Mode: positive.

{"spectrum": "F1", "selected_ion_mz": 610.5042, "charge_state": "1+", "mz": [81.0700,83.0858,91.0539,93.0698,95.0855,97.1013,107.0853,109.1012,119.0856,135.1168,149.1324,155.1067,173.1173,195.1386,213.1487,277.2158,295.2263,447.3450], "intensity": [13,3,5,9,8,3,5,62,7,5,7,30,100,6,5,21,19,6], "ion": ["C6H9+","","C7H7+","C7H9+","C7H11+","","C8H11+","C8H13+","C9H11+","C10H15+","C11H17+","C9H15O2+","C9H17O3+","C12H19O2+","C12H21O3+","C18H29O2+","C18H31O3+",""]}
ID: Ion C36H68NO6+, likely [M+NH4]+ of C36H64O6; structure open. Class: Fatty Acyls. Confidence 0.96. It comes off at 926 s.

{"spectrum": "F2", "selected_ion_mz": 522.4145, "charge_state": "1+", "mz": [70.9165,79.0542,81.0697,93.0700,97.1009,105.0705,107.0856,109.1013,154.1227,165.1275,277.2159,522.4159], "intensity": [3,7,10,5,4,5,12,7,16,5,7,100], "ion": ["","C6H7+","C6H9+","C7H9+","C7H13+","C8H9+","C8H11+","C8H13+","C9H16NO+","C11H17O+","C18H29O2+","precursor"]}
ID: Best ion formula, uncertain: C31H56NO5+. Confidence 0.73. It comes off at 913 s.

{"spectrum": "F3", "selected_ion_mz": 321.2419, "charge_state": "1+", "mz": [71.0858,79.0543,81.0700,83.0856,91.0541,93.0698,95.0491,95.0855,97.1012,99.0804,105.0700,107.0854,109.1012,121.1012,151.1117,275.2001,303.3032,321.2426], "intensity": [18,26,59,39,19,28,28,51,34,20,20,35,33,25,100,58,18,26], "ion": ["","C6H7+","C6H9+","C6H11+","C7H7+","C7H9+","C6H7O+","C7H11+","C7H13+","C6H11O+","C8H9+","C8H11+","C8H13+","C9H13+","C10H15O+ (loss of C10H18O2)","C18H27O2+ (loss of C2H6O)","","precursor"]}
ID: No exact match. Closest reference: FA 18:3;O2 ([M+H-H2O]+ 293.2111), shifted by +28.0313 (+C2H4). (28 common, 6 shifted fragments) That gives C20H33O3+. Probably C2H4 more (chain two carbons longer, or two methyls); the site is not known. Treat the relationship as a lead only. It comes off at 864 s.

{"spectrum": "F4", "selected_ion_mz": 375.2507, "charge_state": "1+", "mz": [81.0699,91.0542,93.0699,95.0854,105.0700,107.0855,109.1012,121.1012,123.0803,123.1167,135.0806,135.1170,261.1450,275.1612,277.1403,291.1558,306.1795,375.2508], "intensity": [4,1,1,2,2,2,2,1,2,1,2,1,3,3,10,3,16,100], "ion": ["C6H9+","C7H7+","C7H9+","C7H11+","C8H9+","C8H11+","C8H13+","C9H13+","C8H11O+","C9H15+","C9H11O+","C10H15+","C14H22NaO3+ (loss of C7H14O)","C15H24NaO3+ (loss of C6H12O)","C14H22NaO4+ (loss of C7H14)","C15H24NaO4+ (loss of C6H12)","","precursor"]}
ID: Ion C21H36NaO4+, likely [M+Na]+ of C21H36O4; structure open. Confidence 0.99. It comes off at 798 s.

{"spectrum": "F5", "selected_ion_mz": 354.3367, "charge_state": "1+", "mz": [71.0858,81.0700,83.0856,85.1014,95.0855,97.1012,103.0755,107.0854,109.1012,111.1167,121.1012,123.1168,125.1325,133.1014,135.1163,147.1169,319.2990,354.3354], "intensity": [37,71,97,23,87,100,26,18,39,43,28,22,16,21,21,21,36,23], "ion": ["C5H11+","C6H9+","C6H11+","C6H13+","C7H11+","C7H13+","","C8H11+","C8H13+","C8H15+","C9H13+","C9H15+","C9H17+","","C10H15+","","C22H39O+ (loss of H2O + NH3)","precursor"]}
ID: Level 3: related to FA 22:1 amide, with +O (+15.9949 Da). (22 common, 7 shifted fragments) Likely C22H43NO2, observed as [M+H]+. Treat the relationship as a lead only. It comes off at 874 s.

{"spectrum": "F6", "selected_ion_mz": 555.4414, "charge_state": "1+", "mz": [79.0545,81.0701,93.0699,95.0855,105.0699,107.0855,109.1012,117.0700,119.0856,131.0855,143.0856,145.1012,157.1013,159.1169,173.1324,187.1481,537.4305,555.4411], "intensity": [8,17,11,15,12,9,8,10,12,21,11,17,8,8,8,8,8,100], "ion": ["C6H7+","C6H9+","C7H9+","C7H11+","C8H9+","C8H11+","C8H13+","C9H9+","C9H11+","C10H11+","C11H11+","C11H13+","C12H13+","C12H15+","C13H17+","C14H19+","C36H57O3+ (loss of H2O)","precursor"]}
ID: Ion formula C36H59O4+; adduct and structure open. Confidence 0.95. It comes off at 809 s.

{"spectrum": "F7", "selected_ion_mz": 311.2575, "charge_state": "1+", "mz": [71.0858,79.0544,81.0700,83.0857,93.0699,95.0856,97.1012,99.0803,107.0855,109.1012,121.1011,123.1167,125.0961,135.1166,261.2217,279.2314,293.2101,311.2594], "intensity": [35,33,100,57,48,88,52,36,50,78,48,29,47,43,31,68,38,64], "ion": ["C5H11+","C6H7+","C6H9+","C6H11+","C7H9+","C7H11+","C7H13+","C6H11O+","C8H11+","C8H13+","C9H13+ (loss of C10H22O3)","C9H15+ (loss of C10H20O3)","C8H13O+ (loss of C11H22O2)","C10H15+ (loss of C9H20O3)","C18H29O+ (loss of CH6O2)","C18H31O2+ (loss of CH4O)","","precursor"]}
ID: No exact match. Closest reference: FA 18:2;O ([M+H]+ 297.2424), shifted by +14.0157 (+CH2). (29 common, 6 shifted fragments) Ion C19H35O3+, neutral C19H34O3. Most simply one more CH2 (methylated form or homolog), position undetermined. The formula is firmer than the structure. It comes off at 834 s.

{"spectrum": "F8", "selected_ion_mz": 573.4517, "charge_state": "1+", "mz": [79.0544,81.0700,91.0542,93.0699,95.0855,105.0699,107.0855,109.1012,119.0855,121.1011,131.0855,133.1011,145.1012,147.1167,277.2159,387.3262,555.4409,573.4517], "intensity": [62,100,49,76,88,70,57,40,61,46,46,41,38,36,47,34,71,72], "ion": ["C6H7+","C6H9+","C7H7+","C7H9+","C7H11+","C8H9+","C8H11+","C8H13+","C9H11+","C9H13+","C10H11+","C10H13+","C11H13+","C11H15+","C18H29O2+","C26H43O2+ (loss of C10H18O3)","C36H59O4+ (loss of H2O)","precursor"]}
ID: Best ion formula, uncertain: C36H61O5+. Confidence 0.82. It comes off at 808 s.

{"spectrum": "F9", "selected_ion_mz": 629.5652, "charge_state": "1+", "mz": [81.0700,93.0699,95.0855,105.0699,107.0855,109.1012,119.0855,121.1011,123.1167,133.1010,135.1168,147.1168,149.1324,159.1167,161.1325,163.1479,173.1322,629.5649], "intensity": [99,48,100,34,60,80,45,61,52,34,45,34,47,23,29,26,24,54], "ion": ["C6H9+","C7H9+","C7H11+","C8H9+","C8H11+","C8H13+","C9H11+","C9H13+","C9H15+","C10H13+","C10H15+","C11H15+","C11H17+","C12H15+","C12H17+","C12H19+","C13H17+","precursor"]}
ID: Level 4: C45H72O | [M+H]+. It comes off at 857 s.

{"spectrum": "F10", "selected_ion_mz": 611.4686, "charge_state": "1+", "mz": [79.0544,81.0700,93.0699,95.0855,105.0699,107.0855,109.1012,119.0855,121.1012,131.0856,133.1011,135.1167,145.1013,147.1168,149.1325,159.1168,161.1325,611.4649], "intensity": [37,98,63,100,50,68,59,52,57,33,51,37,41,45,33,45,35,75], "ion": ["C6H7+","C6H9+","C7H9+","C7H11+","C8H9+","C8H11+","C8H13+","C9H11+","C9H13+","C10H11+","C10H13+","C10H15+","C11H13+","C11H15+","C11H17+","C12H15+","C12H17+","precursor"]}
ID: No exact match. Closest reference: DG 36:6 ([M+H]+ 613.4827), shifted by -2.0157 (-H2). 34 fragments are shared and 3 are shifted. So [M+H]+ of C39H62O5. Suggests two fewer hydrogens (one more ring or double bond). Treat the relationship as a lead only. It comes off at 865 s.

{"spectrum": "F11", "selected_ion_mz": 427.3931, "charge_state": "1+", "mz": [81.0700,83.0856,93.0699,95.0855,107.0854,109.1012,119.0855,121.1011,123.1168,127.1116,135.1167,137.1325,149.1326,163.1482,175.1481,177.1638,217.1953,427.3952], "intensity": [75,20,33,96,49,100,23,43,49,18,48,27,52,31,19,26,19,43], "ion": ["C6H9+","C6H11+","C7H9+","C7H11+","C8H11+","C8H13+","C9H11+","C9H13+","C9H15+","C8H15O+","C10H15+","C10H17+","C11H17+","C12H19+","C13H19+","C13H21+","C16H25+","precursor"]}
ID: Ion C30H51O+, likely [M+H]+ of C30H50O; structure open. Class: Prenol lipids. Confidence 0.94. It comes off at 792 s.
Chance of each structure for C30H50O [M+H]+: 0.34 Friedelin, CC1C(=O)CCC2C1(C)CCC1C2(C)CCC2(C)C3CC(C)(C)CCC3(C)CCC12C; 0.08 Germanicol, CC1(C)C=C2C3CCC4C5(C)CCC(O)C(C)(C)C5CCC4(C)C3(C)CCC2(C)CC1; 0.05 CC1C(=O)CCC2C1(C)CCC1(C)C3(C)CCC4(C)CCC(C)(C)CC4C3CCC21C; 0.03 CC1CC(C)(C)CC2C1CCC1(C)C3CCC4(C)C(C)C(=O)CCC4C3(C)CCC21C; 0.50 none of these

{"spectrum": "F12", "selected_ion_mz": 585.4517, "charge_state": "1+", "mz": [79.0545,81.0700,91.0543,93.0699,95.0855,105.0699,107.0855,109.1011,119.0854,121.1010,131.0857,133.1012,135.1165,145.1012,147.1170,159.1169,173.1326,585.4516], "intensity": [32,75,27,55,54,37,34,36,37,31,29,38,33,29,31,30,19,100], "ion": ["C6H7+","C6H9+","C7H7+","C7H9+","C7H11+","C8H9+","C8H11+","C8H13+","C9H11+","C9H13+","C10H11+","C10H13+","C10H15+","C11H13+","C11H15+","C12H15+","C13H17+","precursor"]}
ID: Ion formula C37H61O5+; adduct and structure open. Confidence 0.96. It comes off at 906 s.

{"spectrum": "F13", "selected_ion_mz": 508.3630, "charge_state": "1+", "mz": [79.0544,80.0496,81.0700,83.0856,93.0699,95.0855,97.1012,109.1012,125.0961,139.1117,154.1226,172.1333,192.1383,292.2266,310.2370,338.2687,490.3519,508.3625], "intensity": [17,22,16,17,17,16,23,24,22,47,36,24,23,35,69,30,24,100], "ion": ["C6H7+","C5H6N+","C6H9+","C6H11+","C7H9+","C7H11+","C7H13+","C8H13+","C8H13O+","C9H15O+","C9H16NO+","C9H18NO2+","C12H18NO+","C18H30NO2+","C18H32NO3+ (loss of C11H18O3)","C20H36NO3+ (loss of C9H14O3)","C29H48NO5+ (loss of H2O)","precursor"]}
ID: Best ion formula, uncertain: C29H50NO6+. Confidence 0.78. It comes off at 801 s.

{"spectrum": "F14", "selected_ion_mz": 631.4536, "charge_state": "1+", "mz": [81.0700,89.0598,91.0543,93.0698,95.0857,107.0856,109.1012,119.0853,121.1014,133.1012,163.1118,221.1553,317.2087,319.2243,335.2189,353.2301,613.4448,631.4542], "intensity": [3,3,2,3,3,2,3,3,2,2,2,2,2,17,20,4,4,100], "ion": ["C6H9+","","C7H7+","C7H9+","C7H11+","C8H11+","C8H13+","C9H11+","C9H13+","C10H13+","C11H15O+","","C18H30NaO3+","C18H32NaO3+","C18H32NaO4+","C18H34NaO5+","C36H62NaO6+ (loss of H2O)","precursor"]}
ID: Ion C36H64NaO7+, likely [M+Na]+ of C36H64O7; structure open. Confidence 0.91. It comes off at 836 s.

{"spectrum": "F15", "selected_ion_mz": 627.4988, "charge_state": "1+", "mz": [79.0544,81.0700,91.0541,93.0699,95.0855,105.0699,107.0856,109.1012,117.0699,119.0856,121.1014,131.0854,133.1013,145.1012,159.1170,173.1324,351.2144,413.3416], "intensity": [58,95,43,78,87,64,72,58,46,83,56,52,66,100,72,52,61,70], "ion": ["C6H7+","C6H9+","C7H7+","C7H9+","C7H11+","C8H9+","C8H11+","C8H13+","C9H9+","C9H11+","C9H13+","C10H11+","C10H13+","C11H13+","C12H15+","C13H17+","",""]}
ID: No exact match. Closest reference: DG 36:6 ([M+H]+ 613.4827), shifted by +14.0157 (+CH2). 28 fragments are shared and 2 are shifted. Ion C40H67O5+, neutral C40H66O5. The link is tentative. It comes off at 791 s.

{"spectrum": "F16", "selected_ion_mz": 478.3525, "charge_state": "1+", "mz": [79.0544,81.0700,83.0856,91.0542,93.0699,95.0491,95.0856,97.1012,105.0698,107.0855,109.1012,119.0855,125.0961,154.1226,163.1117,172.1331,450.2829,478.3526], "intensity": [8,9,5,5,7,11,6,7,5,8,10,5,7,16,5,10,6,100], "ion": ["C6H7+","C6H9+","C6H11+","C7H7+","C7H9+","C6H7O+","C7H11+","C7H13+","C8H9+","C8H11+","C8H13+","C9H11+","C8H13O+","C9H16NO+","C11H15O+","C9H18NO2+","","precursor"]}
ID: Best ion formula, uncertain: C28H48NO5+. Confidence 0.78. It comes off at 809 s.

{"spectrum": "F17", "selected_ion_mz": 336.3257, "charge_state": "1+", "mz": [79.0544,81.0699,83.0857,93.0699,95.0855,97.1012,105.0698,107.0856,109.1013,119.0856,121.1013,123.1168,135.1169,147.1169,161.1328,301.2888,319.2992,336.3252], "intensity": [19,100,43,23,85,32,15,21,45,17,24,19,15,19,16,28,68,37], "ion": ["C6H7+","C6H9+","C6H11+","C7H9+","C7H11+","C7H13+","C8H9+","C8H11+","C8H13+","C9H11+","C9H13+","C9H15+","C10H15+","C11H15+ (loss of C11H27NO)","C12H17+ (loss of C10H25NO)","C22H37+ (loss of H2O + NH3)","C22H39O+ (loss of NH3)","precursor"]}
ID: Ion formula C22H42NO+; adduct and structure open. Confidence 0.99. It comes off at 874 s.

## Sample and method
Organism: Solanum lycopersicum
Mass spectrometer: Q Exactive
Material: Seedling
Method: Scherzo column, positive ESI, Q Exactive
Time: 48h
Extract: methanol-water (1:1)
Dataset: Tomato Endophyte Positive Mode
Repository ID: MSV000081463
